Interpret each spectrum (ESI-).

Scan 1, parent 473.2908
strong (>30%): 473.2907 [C28H41O6- precursor]
medium (5-30%): 85.0294 [C4H5O2-] 109.0659 [C7H9O-] 113.0608 [C6H9O2-] 155.0714 [C8H11O3-]
weak (<5%): 137.0609 [C8H9O2-] 411.2901 [C27H39O3- (CH2O3 lost)] 429.2998
Interpretation: Composition C28H41O6-; not identified further. Likely class: Organooxygen compounds.

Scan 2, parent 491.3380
strong (>30%): 445.2964 [C27H41O5- (C2H6O lost)] 491.3381 [C29H47O6- precursor]
medium (5-30%): 441.3013 [C28H41O4- (CH6O2 lost)] 446.2999
weak (<5%): 433.2964 [C26H41O5- (C3H6O lost)]
Interpretation: Composition C29H47O6-; not identified further.

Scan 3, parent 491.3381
strong (>30%): 59.0136 [C2H3O2-] 159.0664 [C7H11O4-] 459.3122 [C28H43O5- (CH4O lost)]
medium (5-30%): 299.2382 [C21H31O-] 331.2646 [C22H35O2-] 415.3224 [C27H43O3- (C2H4O3 lost)]
Interpretation: Tentative composition C29H47O6-.

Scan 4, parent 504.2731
strong (>30%): 279.2331 [C18H31O2-] 504.2736 [C24H43NO8P- precursor]
medium (5-30%): 152.9959 [C3H6O5P-]
weak (<5%): 78.9589 [O3P-] 224.0331 [C6H11NO6P-]
Interpretation: C24H43NO8P-; most likely C24H44NO8P as [M-H]-. No structure assigned. Likely class: Glycerophospholipids.
Chance of each structure for C24H44NO8P [M-H]-: 0.18 CCCCCC=CCC=CCCCCCCCC(=O)OCC(O)COP(=O)(O)OCCNC=O (in silico); 0.06 CCCCC=CCC=CCCCCCCCC(=O)NCCOP(=O)(O)OCC(O)COC(C)=O; 0.76 other

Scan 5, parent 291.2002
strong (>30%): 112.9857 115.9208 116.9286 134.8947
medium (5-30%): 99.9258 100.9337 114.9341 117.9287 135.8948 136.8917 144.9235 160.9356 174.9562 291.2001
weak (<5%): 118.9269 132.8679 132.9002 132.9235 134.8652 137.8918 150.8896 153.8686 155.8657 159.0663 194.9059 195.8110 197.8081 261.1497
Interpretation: Not annotated.

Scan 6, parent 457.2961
strong (>30%): 457.2966 [C28H41O5- precursor]
medium (5-30%): 117.0194 [C4H5O4-] 313.1812 [C20H25O3-] 395.2958 [C27H39O2- (CH2O3 lost)]
weak (<5%): 339.2691 [C24H35O-] 413.3065 [C27H41O3- (CO2 lost)] 439.2850 [C28H39O4- (H2O lost)]
Interpretation: Composition C28H41O5-; not identified further.

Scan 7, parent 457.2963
strong (>30%): 457.2966 [C28H41O5- precursor]
medium (5-30%): 117.0194 [C4H5O4-] 313.1813 [C20H25O3-] 413.3073 [C27H41O3- (CO2 lost)]
weak (<5%): 109.0659 [C7H9O-] 339.2692 [C24H35O-] 341.2854 [C24H37O-] 343.2645 [C23H35O2-] 395.2982 439.2849 [C28H39O4- (H2O lost)]
Interpretation: Composition C28H41O5-; not identified further.

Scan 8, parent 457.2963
strong (>30%): 457.2969 [C28H41O5- precursor]
medium (5-30%): 117.0194 [C4H5O4-] 313.1813 [C20H25O3-] 339.2697 [C24H35O-] 395.2963 [C27H39O2- (CH2O3 lost)] 439.2858 [C28H39O4- (H2O lost)]
weak (<5%): 413.3090
Interpretation: Composition C28H41O5-; not identified further.
